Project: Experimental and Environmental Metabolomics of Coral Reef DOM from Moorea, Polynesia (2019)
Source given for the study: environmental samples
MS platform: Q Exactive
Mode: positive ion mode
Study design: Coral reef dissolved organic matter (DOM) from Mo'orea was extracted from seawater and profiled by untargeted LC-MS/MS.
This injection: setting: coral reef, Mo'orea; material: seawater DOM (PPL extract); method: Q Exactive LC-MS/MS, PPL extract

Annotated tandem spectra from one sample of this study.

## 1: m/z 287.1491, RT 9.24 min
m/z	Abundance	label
149.0599	999	C9H9O2+
93.0700	883	C7H9+
121.0649	703	C8H9O+
181.0861	656	C10H13O3+
195.1017	486	C11H15O3+
153.0912	400	C9H13O2+
107.0856	394	C8H11+
135.0805	273	C9H11O+
167.1069	240	C10H15O2+
227.1266	230
163.0755	211
213.1112	179
223.0967	156	C12H15O4+
241.1059	143
255.1220	117	C13H19O5+
95.0856	112	C7H11+
237.1850	110
269.1536	88
Ion C14H23O6+, likely [M+H]+ of C14H22O6; structure open. Confidence 0.95.

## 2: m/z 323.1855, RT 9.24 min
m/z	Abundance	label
125.0962	999	C8H13O+
97.1013	667	C7H13+
123.0806	580	C8H11O+
107.0856	568	C8H11+
245.1539	550	C16H21O2+
323.1859	534	precursor
305.1750	517	C18H25O4+
119.0855	484	C9H11+
291.1595	474	C17H23O4+
149.0236	472	C8H5O3+
171.1169	469	C13H15+
95.0856	465	C7H11+
133.1014	462	C10H13+
121.1013	458	C9H13+
109.0649	436	C7H9O+
157.1015	414	C12H13+
81.0701	414	C6H9+
157.1223	414	C9H17O2+
Ion formula C18H27O5+; adduct and structure open. Confidence 1.00.

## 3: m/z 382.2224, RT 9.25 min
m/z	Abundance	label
243.1746	999	C17H23O+
333.1698	729	C19H25O5+
187.1482	661	C14H19+
287.1644	393	C18H23O3+
315.1595	352	C19H23O4+
365.1962	317	C20H29O6+
347.1852	305	C20H27O5+
173.1327	284	C13H17+
275.2008	267	C18H27O2+
319.1909	258	C19H27O4+
225.1641	249	C17H21+
259.1697	230	C17H23O2+
185.1326	225	C14H17+
305.1751	219	C18H25O4+
227.1793	219	C17H23+
261.1852	183	C17H25O2+
241.1589	180	C17H21O+
289.1797	172	C18H25O3+
Ion C20H32NO6+, likely [M+NH4]+ of C20H28O6; structure open. Confidence 0.99.

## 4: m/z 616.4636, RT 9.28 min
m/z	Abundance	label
117.0911	999	C6H13O2+
175.1331	469	C9H19O3+
115.0755	208	C6H11O2+
233.1750	192	C12H25O4+
99.0806	63	C6H11O+
291.2178	51	C15H31O5+
97.0649	40
101.0961	39
81.0701	30
[M+NH4]+ of C30H62O11: PPG (10), CC(O)COC(C)COC(C)COC(C)COC(C)COC(C)COC(C)COC(C)COC(C)COC(C)CO, or an isomer much like it. Confidence 0.93.
Structure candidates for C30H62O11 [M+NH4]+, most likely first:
  PPG (10), CC(O)COC(C)COC(C)COC(C)COC(C)COC(C)COC(C)COC(C)COC(C)COC(C)CO: 0.47
  CC(O)COC(C)COC(C)COC(C)COC(C)COCC(C)OCC(C)OCC(C)OCC(C)OCC(C)O: 0.10
  other: 0.43

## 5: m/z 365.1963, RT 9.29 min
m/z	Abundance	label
365.1957	999	precursor
123.0806	880	C8H11O+
119.0856	846	C9H11+
287.1646	785	C18H23O3+
109.1012	742	C8H13+
107.0856	738	C8H11+
347.1853	703	C20H27O5+
333.1702	660	C19H25O5+
121.1012	645	C9H13+
109.0651	641	C7H9O+
315.1596	641	C19H23O4+
95.0857	628	C7H11+
133.1014	624	C10H13+
255.1381	621	C17H19O2+
171.1170	605	C13H15+
227.1430	596	C16H19O+
185.1326	569	C14H17+
159.1170	554	C12H15+
Ion formula C20H29O6+; adduct and structure open. Confidence 1.00.

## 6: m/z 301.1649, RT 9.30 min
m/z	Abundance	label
113.0598	999	C6H9O2+
223.0964	128	C12H15O4+
135.0806	107	C9H11O+
195.1019	103	C11H15O3+
163.0756	101	C10H11O2+
107.0857	92	C8H11+
149.0963	60	C10H13O+
167.1069	47	C10H15O2+
121.1013	46	C9H13+
177.0913	41
93.0700	40	C7H9+
283.1697	37
209.1175	36
181.1227	35
191.0706	31
Ion formula C15H25O6+; adduct and structure open. This ion alone may not settle the call. Confidence 0.96.

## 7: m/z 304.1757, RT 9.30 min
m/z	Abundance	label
149.0599	999	C9H9O2+
181.0861	990
241.1073	749	C12H17O5+
121.0649	599	C8H9O+
255.1230	489	C13H19O5+
195.1019	438	C11H15O3+
227.1278	437	C12H19O4+
115.0755	424	C6H11O2+
163.0756	356	C10H11O2+
223.0970	342	C12H15O4+
167.0705	319	C9H11O3+
213.1121	317	C11H17O4+
93.0700	236	C7H9+
135.0806	230	C9H11O+
153.0548	218	C8H9O3+
153.0911	193	C9H13O2+
209.0810	175	C11H13O4+
135.0442	174	C8H7O2+
Ion C14H26NO6+, likely [M+NH4]+ of C14H22O6; structure open. Confidence 0.96.

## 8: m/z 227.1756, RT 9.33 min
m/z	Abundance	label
100.1122	999	C6H14N+
227.1758	506	precursor
209.1654	297	C12H21N2O+
107.0856	63	C8H11+
135.0806	50	C9H11O+
83.0857	48	C6H11+
121.0648	48	C8H9O+
93.0699	38
149.1327	34
Ion formula C12H23N2O2+; adduct and structure open. Confidence 1.00.

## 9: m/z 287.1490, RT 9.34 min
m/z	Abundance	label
121.0649	999	C8H9O+
167.0705	850	C9H11O3+
153.0548	830	C8H9O3+
209.0811	556	C11H13O4+
223.0968	531	C12H15O4+
139.0391	376	C7H7O3+
181.0862	216	C10H13O3+
149.0599	206	C9H9O2+
93.0700	205	C7H9+
195.1018	137	C11H15O3+
153.0905	59	C9H13O2+
125.0599	54	C7H9O2+
95.0856	44	C7H11+
107.0856	40	C8H11+
173.1326	36
135.0807	36
91.0543	36
167.1067	34
Ion C14H23O6+, likely [M+H]+ of C14H22O6; structure open. Confidence 0.96.

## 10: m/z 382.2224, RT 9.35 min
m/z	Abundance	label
233.1175	999	C14H17O3+
359.0291	930
315.1599	870	C19H23O4+
287.1651	764	C18H23O3+
333.1706	743	C19H25O5+
273.1495	625	C17H21O3+
347.1863	608	C20H27O5+
365.1967	542	C20H29O6+
255.1388	484	C17H19O2+
241.1227	439
91.0579	393
305.1758	360	C18H25O4+
319.1917	342	C19H27O4+
269.1543	337	C18H21O2+
227.1433	324
283.1340	308	C18H19O3+
173.0963	279	C12H13O+
305.1393	268	C17H21O5+
Ion C20H32NO6+, likely [M+NH4]+ of C20H28O6; structure open. Confidence 0.97.

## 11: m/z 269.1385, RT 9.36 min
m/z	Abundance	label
149.0960	999	C10H13O+
121.1011	584	C9H13+
177.0909	456	C11H13O2+
209.1171	327	C12H17O3+
181.1221	93	C11H17O2+
191.1064	91	C12H15O2+
237.1120	66	C13H17O4+
241.1432	58	C13H21O4+
131.0854	40
Ion formula C14H21O5+; adduct and structure open. Confidence 1.00.

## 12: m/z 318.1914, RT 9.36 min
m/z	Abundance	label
113.0596	999	C6H9O2+
149.0961	290	C10H13O+
209.1172	239	C12H17O3+
177.0910	222
269.1384	168	C14H21O5+
237.1122	138	C13H17O4+
121.1011	110	C9H13+
241.1434	102	C13H21O4+
181.1223	45	C11H17O2+
191.1066	36
Ion C15H28NO6+, likely [M+NH4]+ of C15H24O6; structure open. Confidence 0.96.

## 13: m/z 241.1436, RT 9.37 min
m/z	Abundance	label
149.0962	999	C10H13O+
121.1012	655	C9H13+
209.1173	304	C12H17O3+
177.0911	225	C11H13O2+
181.1224	119	C11H17O2+
191.1067	58	C12H15O2+
241.1433	52	precursor
93.0699	38
153.0547	31
Ion formula C13H21O4+; adduct and structure open. Confidence 1.00.

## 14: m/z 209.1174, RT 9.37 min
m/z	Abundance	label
149.0962	999	C10H13O+
177.0911	611	C11H13O2+
121.1012	500	C9H13+
209.1158	199	precursor
191.1067	96	C12H15O2+
131.0856	74	C10H11+
153.0548	68	C8H9O3+
93.0700	59	C7H9+
107.0856	41	C8H11+
163.1118	34
135.0805	33
Ion formula C12H17O3+; adduct and structure open. Confidence 1.00.

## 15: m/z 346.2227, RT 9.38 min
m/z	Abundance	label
269.1384	999	C14H21O5+
209.1172	656
149.0962	544	C10H13O+
237.1122	537
177.0911	473	C11H13O2+
241.1435	299	C13H21O4+
212.2374	248	C14H30N+
121.1013	209	C9H13+
91.0543	123	C7H7+
191.1067	117
113.0597	112	C6H9O2+
181.1222	106	C11H17O2+
329.1732	85
297.1714	72
219.1379	70	C14H19O2+
279.1604	64	C16H23O4+
311.1612	59
109.1013	59	C8H13+
Ion formula C17H32NO6+; adduct and structure open. Confidence 0.97.

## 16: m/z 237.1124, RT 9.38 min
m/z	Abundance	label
177.0912	999	C11H13O2+
149.0963	608	C10H13O+
131.0857	212	C10H11+
191.1067	154	C12H15O2+
121.1013	132	C9H13+
135.0806	91	C9H11O+
159.1170	85	C12H15+
159.0807	73	C11H11O+
107.0856	71	C8H11+
133.1013	49	C10H13+
93.0700	48
205.1223	48
237.1104	47	precursor
219.1742	42
181.1222	40	C11H17O2+
153.0548	40	C8H9O3+
219.1383	39
137.0961	37	C9H13O+
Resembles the [M+H-H2O]+ spectrum of Genipin (COC(=O)C1=COC(O)C2C(CO)=CCC12, m/z 209.0808); the precursor differs by +C2H4. That gives C13H17O4+. Treat the relationship as a lead only. Co-elutes with 15, which gives this ion as a fragment: possibly formed in the source.

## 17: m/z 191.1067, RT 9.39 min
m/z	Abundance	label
131.0857	999	C10H11+
191.1068	997	precursor
109.0650	459	C7H9O+
173.0963	365	C12H13O+
149.0963	342	C10H13O+
145.1013	340	C11H13+
159.0806	261	C11H11O+
121.1013	180	C9H13+
133.1014	160	C10H13+
107.0856	149	C8H11+
119.0856	143	C9H11+
163.1119	128	C11H15O+
173.1327	127
135.0805	122	C9H11O+
109.0285	116	C6H5O2+
135.1170	115	C10H15+
91.0543	109	C7H7+
105.0701	101	C8H9+
Ion formula C12H15O2+; adduct and structure open. Confidence 1.00.

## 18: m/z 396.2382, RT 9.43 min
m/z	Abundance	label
347.1855	999	C20H27O5+
379.2123	604	C21H31O6+
301.1803	426	C19H25O3+
361.2014	380	C21H29O5+
305.1390	335
135.0806	318	C9H11O+
329.1751	295	C20H25O4+
93.0700	227	C7H9+
167.1069	225	C10H15O2+
319.1911	223	C19H27O4+
107.0856	219	C8H11+
273.1853	219	C18H25O2+
209.1533	192	C13H21O2+
283.1696	192	C19H23O2+
347.1478	180
315.1959	171	C20H27O3+
291.1954	161	C18H27O3+
115.0756	160	C6H11O2+
Ion C21H34NO6+, likely [M+NH4]+ of C21H30O6; structure open. Confidence 0.96.

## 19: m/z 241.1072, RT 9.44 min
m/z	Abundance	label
153.0547	999	C8H9O3+
149.0963	399	C10H13O+
209.0810	352	C11H13O4+
121.1013	252	C9H13+
121.0649	134	C8H9O+
177.0912	129	C11H13O2+
93.0700	126	C7H9+
209.1166	117
125.0598	83	C7H9O2+
181.1222	64
181.0863	64	C10H13O3+
153.0900	37
95.0856	33
107.0856	32
191.1065	32
Ion C12H17O5+, likely [M+H]+ of C12H16O5; structure open. Confidence 0.98.

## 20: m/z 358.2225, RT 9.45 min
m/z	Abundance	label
225.1123	999	C12H17O4+
309.1703	934	C17H25O5+
165.0912	805	C10H13O2+
207.1017	724
291.1597	486	C17H23O4+
231.1383	339	C15H19O2+
179.1068	338	C11H15O2+
263.1647	312	C16H23O3+
309.1341	305
249.1488	273	C15H21O3+
323.1860	264	C18H27O5+
281.1751	260	C16H25O4+
249.1123	226
109.1013	217	C8H13+
123.0806	210	C8H11O+
97.0649	206	C6H9O+
95.0858	204	C7H11+
221.1169	197
Ion C18H32NO6+, likely [M+NH4]+ of C18H28O6; structure open. Confidence 0.94.

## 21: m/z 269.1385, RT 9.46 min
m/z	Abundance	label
121.1012	999	C9H13+
177.0911	653	C11H13O2+
149.0962	607	C10H13O+
209.1172	265	C12H17O3+
181.1223	263	C11H17O2+
191.1066	255	C12H15O2+
131.0856	195	C10H11+
135.0804	123	C9H11O+
241.1434	86	C13H21O4+
159.0805	67	C11H11O+
107.0855	61	C8H11+
163.0754	55	C10H11O2+
93.0699	39
Ion formula C14H21O5+; adduct and structure open. Confidence 1.00.

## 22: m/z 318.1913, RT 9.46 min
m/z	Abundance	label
113.0596	999	C6H9O2+
241.1433	294	C13H21O4+
121.1011	265	C9H13+
177.0909	258
209.1171	181	C12H17O3+
181.1221	177	C11H17O2+
269.1382	174	C14H21O5+
191.1065	142	C12H15O2+
149.0960	96	C10H13O+
131.0854	37
Ion C15H28NO6+, likely [M+NH4]+ of C15H24O6; structure open. Confidence 0.92.
Structure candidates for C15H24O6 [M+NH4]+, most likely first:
  2-[2-(2-prop-2-enoyloxypropoxy)propoxy]propyl prop-2-enoate, C=CC(=O)OCC(C)OCC(C)OCC(C)OC(=O)C=C: 0.07
  C=C(C)C(=O)OCCOCCCOCCOC(=O)C(=C)C: 0.04
  other: 0.89

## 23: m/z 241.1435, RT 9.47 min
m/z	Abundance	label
121.1012	999	C9H13+
177.0911	547	C11H13O2+
149.0962	371	C10H13O+
181.1223	272	C11H17O2+
191.1067	209	C12H15O2+
131.0856	171	C10H11+
209.1173	166	C12H17O3+
153.0547	81	C8H9O3+
93.0699	67	C7H9+
159.0806	65	C11H11O+
135.0805	62	C9H11O+
241.1432	59	precursor
181.0869	40
107.0856	39
Ion C13H21O4+, likely [M+H]+ of C13H20O4; structure open. Confidence 0.91.

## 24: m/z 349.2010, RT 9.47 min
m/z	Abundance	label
109.0649	999	C7H9O+
349.2010	933	precursor
233.1900	771	C16H25O+
331.1911	738	C20H27O4+
107.0855	653	C8H11+
123.0805	574	C8H11O+
109.1013	558	C8H13+
95.0856	516	C7H11+
271.1695	505	C18H23O2+
135.1168	502	C10H15+
81.0701	487	C6H9+
133.1013	480	C10H13+
93.0700	469	C7H9+
159.1171	459	C12H15+
145.1013	456	C11H13+
317.1751	449	C19H25O4+
121.1012	439	C9H13+
157.1012	418	C12H13+
Ion formula C20H29O5+; adduct and structure open. Confidence 1.00.

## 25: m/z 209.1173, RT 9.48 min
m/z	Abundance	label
149.0963	999	C10H13O+
177.0912	779	C11H13O2+
121.1013	747	C9H13+
131.0857	505	C10H11+
107.0856	269	C8H11+
209.1175	268	precursor
135.0806	248	C9H11O+
153.0549	240	C8H9O3+
93.0700	225	C7H9+
191.1068	218	C12H15O2+
149.1328	211
135.1170	171
159.0807	160	C11H11O+
163.1120	111
191.1433	110
177.1267	109
119.0855	104	C9H11+
153.0910	102
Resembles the [M+H]+ spectrum of Methyl jasmonate (CCC=CCC1C(=O)CCC1CC(=O)OC, m/z 225.1485); the precursor differs by -CH4. Ion C12H17O3+, neutral C12H16O3. The link is tentative. May be an in-source fragment of 21.

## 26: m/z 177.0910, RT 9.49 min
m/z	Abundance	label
149.0963	999	C10H13O+
149.0235	989
177.0908	674	precursor
121.1013	335	C9H13+
159.1171	277
131.0857	266	C10H11+
107.0856	222	C8H11+
135.0807	213	C9H11O+
93.0700	205	C7H9+
119.0857	151	C9H11+
105.0700	130	C8H9+
91.0543	129	C7H7+
135.1168	124
159.0805	123	C11H11O+
121.0650	104	C8H9O+
117.0699	86	C9H9+
149.1325	83
79.0544	72	C6H7+
Ion formula C11H13O2+; adduct and structure open. Confidence 1.00.

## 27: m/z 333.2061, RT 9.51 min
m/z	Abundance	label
333.2058	999	precursor
315.1956	665	C20H27O3+
171.1170	593	C13H15+
213.1277	433	C15H17O+
301.1438	415
241.1227	414
107.0855	397	C8H11+
273.1489	382	C17H21O3+
98.9842	381
121.1013	365	C9H13+
95.0856	363	C7H11+
255.1383	357	C17H19O2+
185.1324	328	C14H17+
157.1013	321	C12H13+
133.1012	320	C10H13+
119.0857	320	C9H11+
199.1117	315	C14H15O+
297.1844	305	C20H25O2+
Ion formula C20H29O4+; adduct and structure open. Confidence 1.00.

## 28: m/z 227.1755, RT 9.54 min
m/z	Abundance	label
100.1121	999	C6H14N+
227.1758	485	precursor
209.1653	290	C12H21N2O+
107.0856	261	C8H11+
135.0805	189	C9H11O+
163.0755	112
153.1275	110	C10H17O+
149.1326	87	C11H17+
167.1068	73	C10H15O2+
83.0857	58	C6H11+
177.1274	40
85.0286	37
137.0960	35
121.1012	35
109.1013	34
135.1167	32
Ion formula C12H23N2O2+; adduct and structure open. Confidence 0.97.

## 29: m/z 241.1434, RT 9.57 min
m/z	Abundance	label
149.0962	999	C10H13O+
121.1013	715	C9H13+
107.0856	435	C8H11+
135.0805	367	C9H11O+
209.1173	327	C12H17O3+
181.1224	269	C11H17O2+
163.0755	263	C10H11O2+
177.0912	244	C11H13O2+
191.1068	91	C12H15O2+
241.1429	70	precursor
93.0700	61	C7H9+
153.0548	54	C8H9O3+
167.1068	47	C10H15O2+
123.0806	41	C8H11O+
117.0700	38
131.0855	32
105.0700	30
195.1016	30
Ion C13H21O4+, likely [M+H]+ of C13H20O4; structure open. Confidence 0.94.
